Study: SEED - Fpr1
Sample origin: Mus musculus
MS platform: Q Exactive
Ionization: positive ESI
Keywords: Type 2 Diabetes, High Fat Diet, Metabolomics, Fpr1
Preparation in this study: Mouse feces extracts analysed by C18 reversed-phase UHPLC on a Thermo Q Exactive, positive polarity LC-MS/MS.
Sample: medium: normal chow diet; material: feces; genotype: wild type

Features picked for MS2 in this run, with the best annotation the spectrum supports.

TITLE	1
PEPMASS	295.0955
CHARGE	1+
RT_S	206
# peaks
mz=72.0808 int=10
mz=84.0808 int=14
mz=95.0490 int=8
mz=95.0855 int=8
mz=107.0490 int=34 = C7H7O+
mz=145.0652 int=8
mz=207.0809 int=24 = C15H11O+ (C3H4O3 lost)
mz=221.0961 int=115 = C16H13O+ (C2H2O3 lost)
mz=225.0916 int=42 = C15H13O2+ (C3H2O2 lost)
mz=231.0806 int=31 = C17H11O+ (CH2O2 + H2O lost)
mz=249.0911 int=224 = C17H13O2+ (CH2O2 lost)
mz=250.0934 int=14
mz=253.0852 int=25 = C16H13O3+ (C2H2O lost)
mz=267.1012 int=435 = C17H15O3+ (CO lost)
mz=268.1058 int=42
mz=277.0852 int=135 = C18H13O3+ (H2O lost)
mz=278.0893 int=13
mz=295.0958 int=1000 = C18H15O4+ (precursor)
Assignment: Ion formula C18H15O4+; adduct and structure open.

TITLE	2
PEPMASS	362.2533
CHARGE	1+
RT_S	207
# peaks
mz=67.0545 int=302 = C5H7+
mz=81.0699 int=447 = C6H9+
mz=87.0440 int=561 = C4H7O2+
mz=93.0699 int=353 = C7H9+
mz=95.0855 int=301 = C7H11+
mz=107.0855 int=380 = C8H11+
mz=109.1011 int=389 = C8H13+
mz=119.0857 int=333 = C9H11+
mz=121.1013 int=384 = C9H13+
mz=123.0802 int=301 = C8H11O+
mz=125.0963 int=355 = C8H13O+
mz=137.0960 int=968 = C9H13O+
mz=147.1169 int=431 = C11H15+
mz=173.1173 int=611 = C9H17O3+
mz=211.1327 int=269
mz=273.1850 int=314 = C18H25O2+ (H11NO4 lost)
mz=291.1953 int=1000 = C18H27O3+ (H9NO3 lost)
mz=309.2052 int=727 = C18H29O4+ (2 H2O + NH3 lost)
Assignment: Ion formula C18H36NO6+; adduct and structure open.

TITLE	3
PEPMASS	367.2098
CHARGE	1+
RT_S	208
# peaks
mz=70.0654 int=24
mz=81.0696 int=19 = C6H9+
mz=84.0807 int=21
mz=90.9764 int=17
mz=95.0854 int=21 = C7H11+
mz=107.0855 int=21 = C8H11+
mz=137.0961 int=20 = C9H13O+
mz=194.1172 int=19
mz=239.1777 int=18
mz=257.1894 int=31 = C18H25O+
mz=267.1745 int=65 = C19H23O+
mz=275.1989 int=23 = C18H27O2+ (C2H4O4 lost)
mz=285.1849 int=214 = C19H25O2+ (CH6O4 lost)
mz=303.1948 int=157 = C19H27O3+ (CH2O2 + H2O lost)
mz=309.1147 int=65
mz=331.1889 int=104 = C20H27O4+ (2 H2O lost)
mz=349.1996 int=72 = C20H29O5+ (H2O lost)
mz=367.2091 int=1000 = C20H31O6+ (precursor)
Assignment: Ion C20H31O6+; neutral C20H30O6, RDBE 6; structure open.

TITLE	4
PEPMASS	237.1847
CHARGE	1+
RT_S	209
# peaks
mz=67.0546 int=92 = C5H7+
mz=69.0702 int=89 = C5H9+
mz=81.0700 int=308 = C6H9+
mz=83.0856 int=83 = C6H11+
mz=95.0855 int=1000 = C7H11+
mz=97.1011 int=106 = C7H13+
mz=107.0854 int=105 = C8H11+
mz=109.1012 int=505 = C8H13+
mz=111.1167 int=66 = C8H15+
mz=121.1011 int=334 = C9H13+
mz=123.1168 int=215 = C9H15+
mz=135.1166 int=67 = C10H15+
mz=137.1323 int=111 = C10H17+
mz=139.1119 int=87 = C9H15O+ (C6H10O lost)
mz=163.1120 int=60 = C11H15O+ (C4H10O lost)
mz=177.1637 int=128 = C13H21+ (C2H4O2 lost)
mz=219.1745 int=67 = C15H23O+ (H2O lost)
mz=237.1849 int=367 = C15H25O2+ (precursor)
Assignment: C15H25O2+; most likely C15H24O2 as [M+H]+. No structure assigned.

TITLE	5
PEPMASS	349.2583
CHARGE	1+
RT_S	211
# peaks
mz=67.0545 int=249 = C5H7+
mz=69.0701 int=191 = C5H9+
mz=81.0700 int=427 = C6H9+
mz=83.0857 int=257 = C6H11+
mz=85.0647 int=194 = C5H9O+
mz=93.0698 int=286 = C7H9+
mz=95.0855 int=341 = C7H11+
mz=107.0857 int=179 = C8H11+
mz=121.1011 int=466 = C9H13+
mz=133.1011 int=208 = C10H13+
mz=135.1166 int=501 = C10H15+
mz=147.1168 int=189 = C11H15+
mz=149.1326 int=216 = C11H17+
mz=224.0919 int=370
mz=230.1538 int=285
mz=259.2047 int=242 = C18H27O+ (H10O5 lost)
mz=277.2155 int=1000 = C18H29O2+ (H8O4 lost)
mz=295.2260 int=352 = C18H31O3+ (3 H2O lost)
Assignment: C18H37O6+; most likely C18H36O6 as [M+H]+. No structure assigned. Likely class: Fatty Acyls.
Structure candidates for C18H36O6 [M+H]+, most likely first: 9,10,12,13-Tetrahydroxyoctadecanoic acid, CCCCCC(O)C(O)CC(O)C(O)CCCCCCCC(=O)O (19%); O=C(O)CCCCCCCC(O)CCC(O)C(O)CCCCCO (in silico) (5%); not listed (76%)

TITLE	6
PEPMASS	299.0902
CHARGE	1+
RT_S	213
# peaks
mz=69.0701 int=24
mz=70.0653 int=40
mz=84.0807 int=77
mz=93.0700 int=32
mz=95.0850 int=29
mz=107.0491 int=1000 = C7H7O+
mz=108.0524 int=31
mz=147.1163 int=24
mz=159.1163 int=32
mz=187.0390 int=40 = C11H7O3+
mz=193.0489 int=74 = C10H9O4+
mz=198.1291 int=23
mz=225.0918 int=25
mz=239.0704 int=79 = C15H11O3+ (C2H4O2 lost)
mz=242.0346 int=75
mz=253.0855 int=272 = C16H13O3+ (CH2O2 lost)
mz=253.1925 int=23
mz=281.0811 int=131 = C17H13O4+ (H2O lost)
Assignment: C17H15O5+; most likely C17H14O5 as [M+H]+. No structure assigned.
Structure candidates for C17H14O5 [M+H]+, most likely first: O=C1C=C(c2ccc(O)cc2O)C(Cc2ccc(O)cc2)O1 (49%); O=C(O)C=C1c2ccc(O)cc2OC1Cc1ccc(O)cc1 (4%); O=C1OC(Cc2ccc(O)cc2)C(c2ccc(O)cc2)=C1O (3%); not listed (44%)

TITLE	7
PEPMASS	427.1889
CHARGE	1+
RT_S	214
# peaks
mz=84.0811 int=160 = C5H10N+
mz=86.0965 int=110 = C5H12N+
mz=110.0714 int=94
mz=114.0374 int=62 = C5H8NS+
mz=116.0699 int=71 = C5H10NO2+
mz=120.0811 int=66 = C8H10N+
mz=121.0648 int=997 = C8H9O+
mz=149.0743 int=390 = C5H13N2OS+
mz=150.0914 int=249 = C9H12NO+
mz=166.0867 int=84 = C9H12NO2+
mz=178.0872 int=81 = C10H12NO2+
mz=220.0969 int=1000 = C12H14NO3+
mz=232.0714 int=106 = C13H12O4+•
mz=261.1265 int=105
mz=297.1258 int=664 = C14H21N2O3S+
mz=298.1273 int=69
mz=409.1800 int=367 = C20H29N2O5S+ (H2O lost)
mz=410.1851 int=59
Assignment: C20H31N2O6S+; most likely C20H30N2O6S as [M+H]+. No structure assigned. Likely class: Fatty Acyls.

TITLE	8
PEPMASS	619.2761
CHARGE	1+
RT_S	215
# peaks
mz=86.0965 int=45 = C5H12N+
mz=116.0710 int=29
mz=122.0598 int=182 = C7H8NO+
mz=140.0704 int=1000 = C7H10NO2+
mz=148.0757 int=900 = C9H10NO+
mz=149.0789 int=33
mz=152.0699 int=29
mz=174.0556 int=87 = C10H8NO2+
mz=190.0507 int=33
mz=229.1340 int=96 = C14H17N2O+
mz=271.1437 int=44 = C16H19N2O2+
mz=287.1388 int=814 = C16H19N2O3+
mz=288.1403 int=106
mz=289.1545 int=563 = C16H21N2O3+
mz=313.1181 int=28
mz=333.1864 int=28
mz=434.2052 int=117
mz=435.2123 int=30
Assignment: C33H39N4O8+; most likely C33H38N4O8 as [M+H]+. No structure assigned. Likely class: Tetrapyrroles and derivatives.
Structure candidates for C33H38N4O8 [M+H]+, most likely first: C=CC1=C(C)C(Cc2[nH]c(C3c4[nH]c(CC5NC(=O)C(C)=C5CCO)c(C)c4C(=O)C3C(=O)O)c(CCC(=O)O)c2C)NC1=O (in silico) (19%); not listed (81%)

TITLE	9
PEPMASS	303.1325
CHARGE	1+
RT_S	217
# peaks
mz=62.0604 int=74 = C2H8NO+
mz=81.0700 int=75 = C6H9+
mz=91.0541 int=40
mz=107.0492 int=133 = C7H7O+
mz=124.0757 int=259 = C7H10NO+
mz=136.0393 int=403 = C7H6NO2+
mz=137.0426 int=80
mz=149.0604 int=36
mz=180.1018 int=1000 = C10H14NO2+
mz=239.0490 int=43
mz=240.0076 int=38
mz=243.1128 int=236 = C14H15N2O2+ (C2H4O2 lost)
mz=254.1750 int=125
mz=257.1281 int=344 = C15H17N2O2+ (CH2O2 lost)
mz=285.1228 int=797 = C16H17N2O3+ (H2O lost)
mz=286.1245 int=32
mz=286.2015 int=40
mz=303.1326 int=110 = C16H19N2O4+ (precursor)
Assignment: Ion formula C16H19N2O4+; adduct and structure open.

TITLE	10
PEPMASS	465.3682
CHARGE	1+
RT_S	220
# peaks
mz=58.0657 int=37
mz=84.0810 int=80 = C5H10N+
mz=86.0965 int=39
mz=93.0698 int=32
mz=110.0714 int=214
mz=140.0687 int=26
mz=145.1006 int=26
mz=156.0770 int=141
mz=180.1018 int=35
mz=394.3118 int=31
mz=412.3216 int=33
mz=420.2871 int=93
mz=429.3497 int=40 = C27H45N2O2+ (2 H2O lost)
mz=430.3336 int=252 = C27H44NO3+ (H2O + NH3 lost)
mz=447.3583 int=89 = C27H47N2O3+ (H2O lost)
mz=448.3422 int=1000 = C27H46NO4+ (NH3 lost)
mz=449.3485 int=152
mz=465.3683 int=927 = C27H49N2O4+ (precursor)
Assignment: Ion formula probably C27H49N2O4+. Likely class: Steroids and steroid derivatives.

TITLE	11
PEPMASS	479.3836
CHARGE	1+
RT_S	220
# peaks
mz=70.0655 int=29 = C4H8N+
mz=72.0810 int=448 = C4H10N+
mz=84.0808 int=16
mz=86.0965 int=27 = C5H12N+
mz=89.1072 int=25 = C4H13N2+
mz=110.0711 int=24
mz=126.0916 int=16
mz=156.0766 int=30
mz=159.1166 int=16
mz=161.1325 int=21 = C12H17+
mz=408.3263 int=29 = C28H42NO+ (H9NO3 lost)
mz=426.3388 int=51 = C28H44NO2+ (2 H2O + NH3 lost)
mz=443.3634 int=119 = C28H47N2O2+ (2 H2O lost)
mz=444.3502 int=62
mz=461.3709 int=126 = C28H49N2O3+ (H2O lost)
mz=462.2955 int=26
mz=462.3565 int=220 = C28H48NO4+ (NH3 lost)
mz=479.3845 int=1000 = C28H51N2O4+ (precursor)
Assignment: C28H51N2O4+; most likely C28H50N2O4 as [M+H]+. No structure assigned. Likely class: Steroids and steroid derivatives.
Structure candidates for C28H50N2O4 [M+H]+, most likely first: CC(CCC(=O)NCCCCN)C1CCC2C3C(O)C(O)C4CC(O)CCC4(C)C3CCC12C (in silico) (17%); Putrescine-CA, CC(CCC(=O)NCCCCN)C1CCC2C3C(O)CC4CC(O)CCC4(C)C3CC(O)C12C (4%); not listed (79%)

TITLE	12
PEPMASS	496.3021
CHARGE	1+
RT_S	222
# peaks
mz=60.0811 int=23
mz=70.0655 int=21
mz=84.0808 int=27
mz=86.0964 int=146 = C5H12N+
mz=104.1068 int=302 = C5H14NO+
mz=110.0715 int=16
mz=116.0710 int=15
mz=124.9999 int=47 = C2H6O4P+
mz=168.0767 int=51
mz=184.0732 int=1000 = C5H15NO4P+
mz=185.0763 int=18
mz=266.1498 int=26
mz=271.1437 int=47
mz=299.1374 int=15
mz=327.1334 int=58
mz=478.2894 int=54
mz=479.2183 int=15
mz=496.3000 int=92 = C23H47NO8P+ (precursor)
Assignment: [M+H]+ of PC 15:0, C23H46NO8P.

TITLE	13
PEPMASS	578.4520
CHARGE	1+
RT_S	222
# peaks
mz=70.0654 int=28 = C4H8N+
mz=72.0809 int=229 = C4H10N+
mz=73.0843 int=21
mz=84.0808 int=26 = C5H10N+
mz=89.0597 int=78
mz=100.0756 int=375 = C5H10NO+
mz=114.0915 int=29 = C6H12NO+
mz=133.0861 int=23
mz=140.0677 int=31
mz=171.1494 int=110 = C9H19N2O+
mz=188.1756 int=74 = C9H22N3O+
mz=267.7411 int=22
mz=412.3181 int=42 = C22H42N3O4+
mz=430.3334 int=32 = C27H44NO3+
mz=448.3397 int=156 = C27H46NO4+
mz=542.4301 int=91 = C33H56N3O3+ (2 H2O lost)
mz=560.4400 int=37 = C33H58N3O4+ (H2O lost)
mz=578.4527 int=1000 = C33H60N3O5+ (precursor)
Assignment: C33H60N3O5+; most likely C33H59N3O5 as [M+H]+. No structure assigned. Likely class: Steroids and steroid derivatives.
Structure candidates for C33H59N3O5 [M+H]+, most likely first: CC(=O)NCCCCNCCCNC(=O)CCC(C)C1CCC2C3C(O)C(O)C4CC(O)CCC4(C)C3CCC12C (30%); CC(=O)NCCCNCCCCNC(=O)CCC(C)C1CCC2C3C(O)CC4CC(O)CCC4(C)C3CC(O)C12C (in silico) (4%); CC(=O)NCCCNCCCCNC(=O)CCC(C)C1CCC2C3C(O)C(O)C4CC(O)CCC4(C)C3CCC12C (in silico) (3%); not listed (63%)

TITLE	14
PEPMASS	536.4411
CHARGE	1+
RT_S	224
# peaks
mz=70.0653 int=116 = C4H8N+
mz=72.0809 int=209 = C4H10N+
mz=81.0339 int=29 = C5H5O+
mz=84.0809 int=175 = C5H10N+
mz=86.0965 int=53 = C5H12N+
mz=89.0600 int=30
mz=110.0601 int=65 = C6H8NO+
mz=130.0858 int=42 = C6H12NO2+
mz=133.1005 int=31 = C10H13+
mz=145.1003 int=39 = C11H13+
mz=147.1151 int=37
mz=394.3094 int=36 = C24H42O4+•
mz=448.3458 int=31
mz=465.3723 int=33
mz=500.4276 int=38
mz=519.4161 int=146 = C31H55N2O4+ (NH3 lost)
mz=536.4421 int=1000 = C31H58N3O4+ (precursor)
Assignment: Ion formula probably C31H58N3O4+.

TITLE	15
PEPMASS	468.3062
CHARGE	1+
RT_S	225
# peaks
mz=81.0701 int=29
mz=84.0809 int=72 = C5H10N+
mz=86.0964 int=27
mz=95.0600 int=40 = C5H7N2+
mz=95.0854 int=25
mz=105.0702 int=45 = C8H9+
mz=109.1015 int=27
mz=110.0713 int=775 = C5H8N3+
mz=116.0709 int=32
mz=121.1010 int=32
mz=140.0682 int=108
mz=145.1010 int=25
mz=156.0768 int=1000 = C6H10N3O2+
mz=159.1176 int=24
mz=173.1328 int=29
mz=189.1261 int=27
mz=422.2995 int=41 = C23H40N3O4+ (CH2O2 lost)
mz=468.3071 int=763 = C24H42N3O6+ (precursor)
Assignment: C24H42N3O6+; most likely C24H41N3O6 as [M+H]+. No structure assigned. Likely class: Carboxylic acids and derivatives.

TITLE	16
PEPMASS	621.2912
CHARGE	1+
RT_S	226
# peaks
mz=140.0704 int=488 = C7H10NO2+
mz=148.0755 int=604 = C9H10NO+
mz=164.0704 int=568 = C9H10NO2+
mz=166.0862 int=707 = C9H12NO2+
mz=287.1387 int=487 = C16H19N2O3+
mz=291.1697 int=139 = C16H23N2O3+
mz=297.1220 int=303 = C17H17N2O3+
mz=311.1382 int=1000 = C18H19N2O3+
mz=312.1454 int=272 = C15H22NO6+
mz=313.1533 int=687 = C18H21N2O3+
mz=337.1182 int=402 = C19H17N2O4+
mz=338.1255 int=204
mz=339.1336 int=423 = C19H19N2O4+
mz=436.2224 int=530 = C25H30N3O4+
mz=452.2177 int=637 = C25H30N3O5+
mz=462.2020 int=399 = C26H28N3O5+
mz=478.1967 int=116 = C26H28N3O6+
mz=603.2810 int=215 = C33H39N4O7+ (H2O lost)
Assignment: C33H41N4O8+; most likely C33H40N4O8 as [M+H]+. No structure assigned. Likely class: Tetrapyrroles and derivatives.

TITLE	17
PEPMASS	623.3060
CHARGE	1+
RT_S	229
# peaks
mz=70.0653 int=85 = C4H8N+
mz=83.0857 int=76 = C6H11+
mz=126.0911 int=331 = C7H12NO+
mz=140.0679 int=212
mz=148.0758 int=226 = C9H10NO+
mz=154.0863 int=73 = C8H12NO2+
mz=166.0864 int=1000 = C9H12NO2+
mz=174.0552 int=424 = C10H8NO2+
mz=247.1443 int=104 = C14H19N2O2+
mz=299.1375 int=124 = C17H19N2O3+
mz=307.1651 int=96 = C16H23N2O4+
mz=311.1359 int=72 = C13H19N4O5+
mz=313.1537 int=292 = C18H21N2O3+
mz=314.1590 int=75
mz=339.1343 int=506 = C19H19N2O4+
mz=438.2368 int=276 = C25H32N3O4+
mz=587.2860 int=72 = C33H39N4O6+ (2 H2O lost)
mz=605.2950 int=355 = C33H41N4O7+ (H2O lost)
Assignment: C33H43N4O8+; most likely C33H42N4O8 as [M+H]+. No structure assigned. Likely class: Tetrapyrroles and derivatives.

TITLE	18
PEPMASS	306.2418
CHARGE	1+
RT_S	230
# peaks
mz=58.0656 int=110 = C3H8N+
mz=67.0546 int=37 = C5H7+
mz=69.0703 int=22 = C5H9+
mz=81.0702 int=73 = C6H9+
mz=84.0807 int=21 = C5H10N+
mz=91.0542 int=410 = C7H7+
mz=93.0697 int=22 = C7H9+
mz=95.0854 int=64 = C7H11+
mz=107.0854 int=20 = C8H11+
mz=109.1011 int=34 = C8H13+
mz=121.1015 int=34 = C9H13+
mz=133.1012 int=16 = C10H13+
mz=145.1008 int=18 = C11H13+
mz=180.1022 int=54 = C10H14NO2+
mz=214.1799 int=218 = C12H24NO2+ (C7H8 lost)
mz=230.1544 int=56
mz=251.2002 int=41 = C16H27O2+ (C3H5N lost)
mz=306.2423 int=1000 = C19H32NO2+ (precursor)
Assignment: C19H32NO2+; most likely C19H32NO2 as [M]+. No structure assigned.
Structure candidates for C19H32NO2 [M]+, most likely first: C[N+](C)(CCCCCCCCCC(=O)O)Cc1ccccc1 (in silico) (21%); not listed (79%)

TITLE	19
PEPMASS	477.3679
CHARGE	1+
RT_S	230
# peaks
mz=60.0447 int=51 = C2H6NO+
mz=70.0654 int=86 = C4H8N+
mz=72.0812 int=576 = C4H10N+
mz=84.0805 int=68 = C5H10N+
mz=86.0962 int=284 = C5H12N+
mz=87.0443 int=64 = C4H7O2+
mz=93.0697 int=76 = C7H9+
mz=133.0641 int=73 = C9H9O+
mz=133.1011 int=96 = C10H13+
mz=159.1159 int=74 = C12H15+
mz=234.8494 int=76
mz=389.8787 int=77
mz=460.3418 int=110 = C28H46NO4+ (NH3 lost)
mz=477.3695 int=1000 = C28H49N2O4+ (precursor)
Assignment: Ion formula probably C28H49N2O4+.

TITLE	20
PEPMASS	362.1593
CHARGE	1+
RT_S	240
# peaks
mz=67.0546 int=65 = C5H7+
mz=84.0808 int=70
mz=91.0541 int=96 = C7H7+
mz=93.0700 int=74 = C7H9+
mz=95.0854 int=80 = C7H11+
mz=105.0700 int=103 = C8H9+
mz=109.1013 int=70 = C8H13+
mz=119.0854 int=60 = C9H11+
mz=121.1012 int=104 = C9H13+
mz=125.0958 int=80 = C8H13O+
mz=131.0863 int=57 = C10H11+
mz=133.1000 int=56
mz=143.0861 int=56 = C11H11+
mz=253.0856 int=187 = C16H13O3+
mz=267.1022 int=106 = C17H15O3+ (C2H9NO3 lost)
mz=295.0961 int=1000 = C18H15O4+ (CH9NO2 lost)
mz=296.0983 int=100
mz=327.1223 int=102 = C19H19O5+ (H2O + NH3 lost)
Assignment: C19H24NO6+; most likely C19H20O6 as [M+NH4]+. No structure assigned.
